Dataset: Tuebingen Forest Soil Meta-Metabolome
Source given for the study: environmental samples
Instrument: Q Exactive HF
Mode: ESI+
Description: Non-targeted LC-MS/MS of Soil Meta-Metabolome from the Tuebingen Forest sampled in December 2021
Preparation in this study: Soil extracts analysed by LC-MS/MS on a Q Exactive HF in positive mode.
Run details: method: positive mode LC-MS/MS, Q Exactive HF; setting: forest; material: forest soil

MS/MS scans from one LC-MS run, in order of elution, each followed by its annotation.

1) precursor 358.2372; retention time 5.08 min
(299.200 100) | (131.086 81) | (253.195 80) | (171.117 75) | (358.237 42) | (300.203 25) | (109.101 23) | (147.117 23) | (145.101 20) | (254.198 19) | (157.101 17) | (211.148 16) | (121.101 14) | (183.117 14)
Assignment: The ion is C22H32NO3+. Estimated probability 0.99.
Fragment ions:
109.101 C8H13+
183.117 C14H15+
211.148 C16H19+
253.195 C19H25+
299.200 C20H27O2+ loss of C2H5NO
358.237 C22H32NO3+ (precursor)

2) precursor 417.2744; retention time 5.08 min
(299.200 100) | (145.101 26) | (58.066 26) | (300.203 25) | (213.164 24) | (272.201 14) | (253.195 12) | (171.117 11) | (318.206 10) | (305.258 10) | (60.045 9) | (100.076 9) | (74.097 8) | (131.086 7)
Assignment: The ion is C24H37N2O4+. This ion alone may not settle the call. Estimated probability 0.95.
Fragment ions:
58.066 C3H8N+
60.045 C2H6NO+
74.097 C4H12N+
100.076 C5H10NO+
213.164 C16H21+
253.195 C19H25+
272.201 C18H26NO+
299.200 C20H27O2+
305.258 C19H33N2O+
318.206 C19H28NO3+ loss of C5H9NO

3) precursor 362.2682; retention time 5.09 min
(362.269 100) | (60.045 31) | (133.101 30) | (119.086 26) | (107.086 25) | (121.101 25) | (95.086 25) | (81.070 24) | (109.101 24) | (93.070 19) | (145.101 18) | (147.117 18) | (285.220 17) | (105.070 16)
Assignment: The ion is C22H36NO3+. Estimated probability 1.00.
Fragment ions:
60.045 C2H6NO+
81.070 C6H9+
93.070 C7H9+
95.086 C7H11+
105.070 C8H9+
107.086 C8H11+
109.101 C8H13+
119.086 C9H11+
362.269 C22H36NO3+ (precursor)

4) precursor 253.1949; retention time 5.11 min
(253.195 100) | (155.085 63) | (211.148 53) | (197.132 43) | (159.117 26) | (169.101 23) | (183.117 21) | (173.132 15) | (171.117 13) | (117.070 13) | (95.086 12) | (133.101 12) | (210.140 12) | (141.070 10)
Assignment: The ion is C19H25+. Estimated probability 1.00.
Fragment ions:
95.086 C7H11+
117.070 C9H9+
141.070 C11H9+
155.085 C12H11+ loss of C7H14
169.101 C13H13+ loss of C6H12
183.117 C14H15+ loss of C5H10
197.132 C15H17+ loss of C4H8
210.140 C16H18+•
211.148 C16H19+ loss of C3H6
253.195 C19H25+ (precursor)

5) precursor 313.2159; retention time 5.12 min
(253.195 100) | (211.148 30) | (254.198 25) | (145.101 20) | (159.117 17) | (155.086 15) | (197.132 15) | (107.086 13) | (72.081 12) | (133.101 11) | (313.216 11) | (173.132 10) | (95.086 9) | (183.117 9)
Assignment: The ion is C21H29O2+. Estimated probability 1.00.
Fragment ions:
95.086 C7H11+
107.086 C8H11+
155.086 C12H11+
183.117 C14H15+
197.132 C15H17+
211.148 C16H19+
253.195 C19H25+ loss of C2H4O2
313.216 C21H29O2+ (precursor)

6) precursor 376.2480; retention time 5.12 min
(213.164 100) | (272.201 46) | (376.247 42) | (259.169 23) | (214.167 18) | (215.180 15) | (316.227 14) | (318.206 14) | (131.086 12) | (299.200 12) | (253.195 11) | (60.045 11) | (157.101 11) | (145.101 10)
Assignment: The ion is C22H34NO4+. Estimated probability 1.00.
Fragment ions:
60.045 C2H6NO+
213.164 C16H21+
215.180 C16H23+
253.195 C19H25+
259.169 C17H23O2+
272.201 C18H26NO+
299.200 C20H27O2+ loss of C2H7NO2
316.227 C20H30NO2+ loss of C2H4O2
318.206 C19H28NO3+ loss of C3H6O
376.247 C22H34NO4+ (precursor)

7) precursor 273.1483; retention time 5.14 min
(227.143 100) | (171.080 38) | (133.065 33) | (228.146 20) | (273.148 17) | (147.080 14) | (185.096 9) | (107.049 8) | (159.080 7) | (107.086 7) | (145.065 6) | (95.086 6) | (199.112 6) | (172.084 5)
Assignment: The ion is C17H21O3+. Estimated probability 1.00.
Fragment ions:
95.086 C7H11+
107.049 C7H7O+
107.086 C8H11+
133.065 C9H9O+
145.065 C10H9O+
147.080 C10H11O+
159.080 C11H11O+
171.080 C12H11O+
185.096 C13H13O+ loss of C4H8O2
199.112 C14H15O+ loss of C3H6O2
227.143 C16H19O+ loss of CH2O2
273.148 C17H21O3+ (precursor)

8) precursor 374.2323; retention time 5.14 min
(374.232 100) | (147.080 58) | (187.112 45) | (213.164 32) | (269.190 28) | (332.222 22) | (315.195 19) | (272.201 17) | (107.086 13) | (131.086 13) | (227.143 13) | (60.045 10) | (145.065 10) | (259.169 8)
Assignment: Tentative composition C22H32NO4+. Estimated probability 0.61.
Fragment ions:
60.045 C2H6NO+
107.086 C8H11+
145.065 C10H9O+
147.080 C10H11O+
187.112 C13H15O+
213.164 C16H21+
227.143 C16H19O+
259.169 C17H23O2+
269.190 C19H25O+
272.201 C18H26NO+
315.195 C20H27O3+ loss of C2H5NO
332.222 C20H30NO3+ loss of C2H2O
374.232 C22H32NO4+ (precursor)

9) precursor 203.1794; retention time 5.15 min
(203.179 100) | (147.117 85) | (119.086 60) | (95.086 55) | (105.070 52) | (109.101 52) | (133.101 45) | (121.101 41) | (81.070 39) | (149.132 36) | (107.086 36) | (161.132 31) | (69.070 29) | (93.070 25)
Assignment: The ion is C15H23+. Estimated probability 1.00.
Fragment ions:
69.070 C5H9+
81.070 C6H9+
93.070 C7H9+
95.086 C7H11+
105.070 C8H9+ loss of C7H14
107.086 C8H11+ loss of C7H12
109.101 C8H13+ loss of C7H10
119.086 C9H11+ loss of C6H12
203.179 C15H23+ (precursor)

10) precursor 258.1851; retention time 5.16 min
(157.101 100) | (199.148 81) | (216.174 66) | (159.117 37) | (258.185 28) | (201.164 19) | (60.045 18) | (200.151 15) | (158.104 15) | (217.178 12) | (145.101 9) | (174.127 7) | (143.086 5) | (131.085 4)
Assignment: The ion is C17H24NO+. Estimated probability 0.93.
Fragment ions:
60.045 C2H6NO+
143.086 C11H11+
174.127 C12H16N+ loss of C5H8O
199.148 C15H19+ loss of C2H5NO
201.164 C15H21+ loss of C2H3NO
216.174 C15H22N+ loss of C2H2O
258.185 C17H24NO+ (precursor)

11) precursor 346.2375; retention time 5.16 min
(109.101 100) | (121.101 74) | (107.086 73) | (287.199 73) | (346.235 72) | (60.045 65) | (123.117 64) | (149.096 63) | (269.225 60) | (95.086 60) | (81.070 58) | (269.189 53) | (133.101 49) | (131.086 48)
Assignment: The ion is C21H32NO3+. Estimated probability 0.94.
Fragment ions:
60.045 C2H6NO+
81.070 C6H9+
95.086 C7H11+
107.086 C8H11+
109.101 C8H13+
149.096 C10H13O+
346.235 C21H32NO3+ (precursor)

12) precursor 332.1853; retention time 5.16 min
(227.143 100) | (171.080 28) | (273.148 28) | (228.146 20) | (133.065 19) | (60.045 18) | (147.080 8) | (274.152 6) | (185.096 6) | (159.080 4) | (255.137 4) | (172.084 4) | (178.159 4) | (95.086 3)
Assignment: The ion is C19H26NO4+. Estimated probability 0.99.
Fragment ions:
133.065 C9H9O+
147.080 C10H11O+
171.080 C12H11O+
185.096 C13H13O+
227.143 C16H19O+
273.148 C17H21O3+ loss of C2H5NO

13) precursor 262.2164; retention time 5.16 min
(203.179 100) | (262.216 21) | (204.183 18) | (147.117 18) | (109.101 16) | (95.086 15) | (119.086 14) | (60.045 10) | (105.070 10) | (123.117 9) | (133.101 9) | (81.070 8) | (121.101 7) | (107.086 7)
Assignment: The ion is C17H28NO+. Estimated probability 0.99.
Fragment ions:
60.045 C2H6NO+
81.070 C6H9+
95.086 C7H11+
105.070 C8H9+
107.086 C8H11+
109.101 C8H13+
119.086 C9H11+
203.179 C15H23+ loss of C2H5NO
262.216 C17H28NO+ (precursor)

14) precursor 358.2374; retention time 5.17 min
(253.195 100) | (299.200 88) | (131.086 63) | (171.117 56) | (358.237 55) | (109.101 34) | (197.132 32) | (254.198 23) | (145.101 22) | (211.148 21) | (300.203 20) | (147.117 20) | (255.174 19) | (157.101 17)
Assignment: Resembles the [M+CH3CN+H]+ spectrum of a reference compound (C=CC1(C)C=C2C(O)CC3C(C)(C(=O)O)CCCC3(C)C2CC1, m/z 360.2533); the precursor differs by -H2. Likely C20H28O3, observed as [M+CH3CN+H]+. Reads as two fewer hydrogens (one more ring or double bond). The scaffold is a hypothesis.
Fragment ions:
109.101 C8H13+
197.132 C15H17+
211.148 C16H19+
253.195 C19H25+
299.200 C20H27O2+ loss of C2H5NO
358.237 C22H32NO3+ (precursor)

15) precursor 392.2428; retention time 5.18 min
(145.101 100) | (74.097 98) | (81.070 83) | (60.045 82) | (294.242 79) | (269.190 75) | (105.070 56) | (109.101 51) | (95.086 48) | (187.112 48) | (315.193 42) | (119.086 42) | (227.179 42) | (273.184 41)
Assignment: The ion is C22H34NO5+. Estimated probability 1.00.
Fragment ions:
81.070 C6H9+
95.086 C7H11+
105.070 C8H9+
109.101 C8H13+
119.086 C9H11+
187.112 C13H15O+
227.179 C17H23+
269.190 C19H25O+
273.184 C18H25O2+
294.242 C18H32NO2+ loss of C4H2O3

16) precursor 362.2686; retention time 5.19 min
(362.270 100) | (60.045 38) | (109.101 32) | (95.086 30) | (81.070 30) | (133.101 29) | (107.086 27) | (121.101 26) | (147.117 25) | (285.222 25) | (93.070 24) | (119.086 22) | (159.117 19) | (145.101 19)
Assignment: The ion is C22H36NO3+. Estimated probability 1.00.
Fragment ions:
60.045 C2H6NO+
81.070 C6H9+
93.070 C7H9+
95.086 C7H11+
107.086 C8H11+
109.101 C8H13+
119.086 C9H11+
285.222 C20H29O+ loss of C2H7NO2
362.270 C22H36NO3+ (precursor)

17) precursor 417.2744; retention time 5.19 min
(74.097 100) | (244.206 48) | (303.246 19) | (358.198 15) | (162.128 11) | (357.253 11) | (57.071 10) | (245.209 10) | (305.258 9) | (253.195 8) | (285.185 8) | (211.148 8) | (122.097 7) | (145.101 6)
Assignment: The ion is C24H37N2O4+. This ion alone may not settle the call. Estimated probability 0.97.
Fragment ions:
57.071 C4H9+
74.097 C4H12N+
122.097 C8H12N+
162.128 C11H16N+
211.148 C16H19+
244.206 C17H26N+
253.195 C19H25+
285.185 C19H25O2+
305.258 C19H33N2O+
357.253 C22H33N2O2+ loss of C2H4O2

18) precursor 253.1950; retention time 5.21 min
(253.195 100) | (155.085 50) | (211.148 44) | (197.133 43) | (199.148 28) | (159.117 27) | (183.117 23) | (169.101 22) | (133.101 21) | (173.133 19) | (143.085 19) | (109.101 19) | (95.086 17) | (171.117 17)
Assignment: Precursor ion composition C19H25+; no structure assigned. Possibly an in-source product of 14.
Fragment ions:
95.086 C7H11+
109.101 C8H13+
143.085 C11H11+
155.085 C12H11+ loss of C7H14
169.101 C13H13+ loss of C6H12
183.117 C14H15+ loss of C5H10
197.133 C15H17+ loss of C4H8
199.148 C15H19+ loss of C4H6
211.148 C16H19+ loss of C3H6
253.195 C19H25+ (precursor)

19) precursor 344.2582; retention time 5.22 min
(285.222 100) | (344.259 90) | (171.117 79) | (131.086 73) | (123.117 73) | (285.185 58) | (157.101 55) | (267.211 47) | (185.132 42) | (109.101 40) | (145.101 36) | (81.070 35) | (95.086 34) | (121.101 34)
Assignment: The ion is C22H34NO2+. Estimated probability 0.98.
Fragment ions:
81.070 C6H9+
95.086 C7H11+
109.101 C8H13+
267.211 C20H27+ loss of C2H7NO2
285.185 C19H25O2+ loss of C3H9N
285.222 C20H29O+ loss of C2H5NO
344.259 C22H34NO2+ (precursor)

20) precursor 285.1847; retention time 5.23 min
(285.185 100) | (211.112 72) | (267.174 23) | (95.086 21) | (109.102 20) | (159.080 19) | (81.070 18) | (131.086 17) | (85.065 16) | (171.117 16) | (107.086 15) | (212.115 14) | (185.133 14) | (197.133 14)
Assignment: The ion is C19H25O2+. May be an in-source fragment. Estimated probability 1.00.
Fragment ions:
81.070 C6H9+
85.065 C5H9O+
95.086 C7H11+
107.086 C8H11+
109.102 C8H13+
159.080 C11H11O+
197.133 C15H17+ loss of C4H8O2
211.112 C15H15O+ loss of C4H10O
267.174 C19H23O+ loss of H2O
285.185 C19H25O2+ (precursor)

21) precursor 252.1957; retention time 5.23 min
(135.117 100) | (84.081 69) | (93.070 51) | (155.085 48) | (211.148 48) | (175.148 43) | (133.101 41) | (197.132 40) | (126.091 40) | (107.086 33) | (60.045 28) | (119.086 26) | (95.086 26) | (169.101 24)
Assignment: The ion is C15H26NO2+. Estimated probability 0.99.
Fragment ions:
60.045 C2H6NO+
84.081 C5H10N+
93.070 C7H9+
95.086 C7H11+
107.086 C8H11+
119.086 C9H11+
126.091 C7H12NO+
175.148 C13H19+ loss of C2H7NO2

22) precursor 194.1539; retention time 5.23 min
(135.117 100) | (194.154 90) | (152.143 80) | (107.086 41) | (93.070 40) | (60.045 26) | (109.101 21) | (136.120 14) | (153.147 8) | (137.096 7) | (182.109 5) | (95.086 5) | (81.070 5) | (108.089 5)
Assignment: The ion is C12H20NO+. Estimated probability 0.99.
Fragment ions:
60.045 C2H6NO+
81.070 C6H9+
93.070 C7H9+
95.086 C7H11+ loss of C5H9NO
107.086 C8H11+ loss of C4H9NO
109.101 C8H13+ loss of C4H7NO
137.096 C9H13O+ loss of C3H7N
152.143 C10H18N+ loss of C2H2O
194.154 C12H20NO+ (precursor)

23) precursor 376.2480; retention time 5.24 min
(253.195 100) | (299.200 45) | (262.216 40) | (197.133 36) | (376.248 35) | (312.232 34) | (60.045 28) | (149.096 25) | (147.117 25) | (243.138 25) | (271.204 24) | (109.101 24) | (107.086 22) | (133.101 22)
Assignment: The ion is C22H34NO4+. Likely class: Prenol lipids. Estimated probability 1.00.
Fragment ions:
107.086 C8H11+
109.101 C8H13+
149.096 C10H13O+
197.133 C15H17+
243.138 C16H19O2+
253.195 C19H25+
262.216 C17H28NO+
299.200 C20H27O2+ loss of C2H7NO2
312.232 C21H30NO+ loss of CH2O2 + H2O
376.248 C22H34NO4+ (precursor)

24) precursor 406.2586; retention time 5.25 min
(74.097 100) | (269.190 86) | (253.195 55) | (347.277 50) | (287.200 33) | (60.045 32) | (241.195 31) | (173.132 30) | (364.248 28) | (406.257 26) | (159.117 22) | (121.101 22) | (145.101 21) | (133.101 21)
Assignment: The ion is C23H36NO5+. Estimated probability 0.97.
Fragment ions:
60.045 C2H6NO+
74.097 C4H12N+
241.195 C18H25+
253.195 C19H25+
269.190 C19H25O+
287.200 C19H27O2+
364.248 C21H34NO4+ loss of C2H2O
406.257 C23H36NO5+ (precursor)

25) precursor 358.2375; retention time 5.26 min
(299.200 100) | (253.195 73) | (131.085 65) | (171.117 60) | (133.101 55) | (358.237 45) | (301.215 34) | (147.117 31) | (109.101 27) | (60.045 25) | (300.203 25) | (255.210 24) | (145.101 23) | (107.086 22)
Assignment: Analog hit: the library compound | C=CC1(C)C=C2C(O)CC3C(C)(C(=O)O)CCCC3(C)C2CC1 | [M+CH3CN+H]+ | delta -2.0157 | -H2. Likely C20H28O3, observed as [M+CH3CN+H]+. The link is tentative.
Fragment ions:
107.086 C8H11+
109.101 C8H13+
253.195 C19H25+
299.200 C20H27O2+ loss of C2H5NO
358.237 C22H32NO3+ (precursor)

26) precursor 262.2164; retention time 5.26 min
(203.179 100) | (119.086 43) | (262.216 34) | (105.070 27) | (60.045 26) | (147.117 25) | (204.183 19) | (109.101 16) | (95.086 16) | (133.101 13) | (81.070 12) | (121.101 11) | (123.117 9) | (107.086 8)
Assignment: The ion is C17H28NO+. Estimated probability 0.99.
Fragment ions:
60.045 C2H6NO+
81.070 C6H9+
95.086 C7H11+
105.070 C8H9+
107.086 C8H11+
109.101 C8H13+
119.086 C9H11+
203.179 C15H23+ loss of C2H5NO
262.216 C17H28NO+ (precursor)

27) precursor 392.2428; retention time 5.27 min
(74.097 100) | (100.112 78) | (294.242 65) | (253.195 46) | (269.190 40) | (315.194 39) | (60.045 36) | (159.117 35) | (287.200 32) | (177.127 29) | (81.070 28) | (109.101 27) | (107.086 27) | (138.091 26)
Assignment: The ion is C22H34NO5+. Estimated probability 0.97.
Fragment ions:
60.045 C2H6NO+
74.097 C4H12N+
81.070 C6H9+
100.112 C6H14N+
107.086 C8H11+
109.101 C8H13+
138.091 C8H12NO+
177.127 C12H17O+
253.195 C19H25+
269.190 C19H25O+
287.200 C19H27O2+
294.242 C18H32NO2+ loss of C4H2O3

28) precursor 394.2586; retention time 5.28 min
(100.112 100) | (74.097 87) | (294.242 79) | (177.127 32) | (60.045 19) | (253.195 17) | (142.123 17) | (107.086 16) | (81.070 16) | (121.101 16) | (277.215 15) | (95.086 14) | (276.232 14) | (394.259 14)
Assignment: The ion is C22H36NO5+. Estimated probability 0.99.
Fragment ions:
60.045 C2H6NO+
74.097 C4H12N+
81.070 C6H9+
95.086 C7H11+
100.112 C6H14N+
107.086 C8H11+
142.123 C8H16NO+
177.127 C12H17O+
253.195 C19H25+
276.232 C18H30NO+
294.242 C18H32NO2+
394.259 C22H36NO5+ (precursor)

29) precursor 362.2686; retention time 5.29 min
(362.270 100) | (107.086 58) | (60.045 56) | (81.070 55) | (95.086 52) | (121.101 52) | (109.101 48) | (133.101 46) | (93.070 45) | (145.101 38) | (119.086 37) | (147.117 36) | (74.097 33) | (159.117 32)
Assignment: The ion is C22H36NO3+. Estimated probability 1.00.
Fragment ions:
60.045 C2H6NO+
74.097 C4H12N+
81.070 C6H9+
93.070 C7H9+
95.086 C7H11+
107.086 C8H11+
109.101 C8H13+
119.086 C9H11+
362.270 C22H36NO3+ (precursor)

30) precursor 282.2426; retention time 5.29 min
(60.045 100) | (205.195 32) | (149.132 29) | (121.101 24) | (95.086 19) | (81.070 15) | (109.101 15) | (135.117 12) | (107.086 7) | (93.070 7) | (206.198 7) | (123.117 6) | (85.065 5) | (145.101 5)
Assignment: The ion is C17H32NO2+. Estimated probability 1.00.
Fragment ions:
81.070 C6H9+
85.065 C5H9O+
93.070 C7H9+
95.086 C7H11+
107.086 C8H11+
109.101 C8H13+
205.195 C15H25+ loss of C2H7NO2

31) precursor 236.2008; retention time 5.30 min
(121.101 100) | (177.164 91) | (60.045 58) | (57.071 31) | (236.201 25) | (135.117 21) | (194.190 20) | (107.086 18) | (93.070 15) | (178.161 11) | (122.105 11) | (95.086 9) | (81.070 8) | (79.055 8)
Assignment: Ion C15H26NO+, likely [M+H]+ of C15H25NO; structure open. Estimated probability 0.93.
Fragment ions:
57.071 C4H9+
60.045 C2H6NO+
79.055 C6H7+
81.070 C6H9+
93.070 C7H9+
95.086 C7H11+
107.086 C8H11+
177.164 C13H21+ loss of C2H5NO
194.190 C13H24N+ loss of C2H2O
236.201 C15H26NO+ (precursor)

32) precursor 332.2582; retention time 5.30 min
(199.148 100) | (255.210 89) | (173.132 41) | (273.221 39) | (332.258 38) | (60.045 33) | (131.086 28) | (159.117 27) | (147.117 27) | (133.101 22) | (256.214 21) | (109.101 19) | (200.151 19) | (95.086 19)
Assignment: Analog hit: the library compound | C=CC1(C)C=C2C(O)CC3C(C)(C(=O)O)CCCC3(C)C2CC1 | [M+CH3CN+H]+ | delta -27.9949 | -CO. So [M+CH3CN+H]+ of C19H30O2. The scaffold is a hypothesis.
Fragment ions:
95.086 C7H11+
109.101 C8H13+
199.148 C15H19+
255.210 C19H27+ loss of C2H7NO2
273.221 C19H29O+ loss of C2H5NO
332.258 C21H34NO2+ (precursor)

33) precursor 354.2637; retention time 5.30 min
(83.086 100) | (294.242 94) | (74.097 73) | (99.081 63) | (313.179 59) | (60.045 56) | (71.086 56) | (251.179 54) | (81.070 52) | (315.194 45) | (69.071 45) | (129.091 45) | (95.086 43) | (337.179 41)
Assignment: The ion is C20H36NO4+. Estimated probability 0.99.
Fragment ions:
69.071 C5H9+
71.086 C5H11+
81.070 C6H9+
83.086 C6H11+
95.086 C7H11+
99.081 C6H11O+
129.091 C7H13O2+
251.179 C19H23+
294.242 C18H32NO2+ loss of C2H4O2
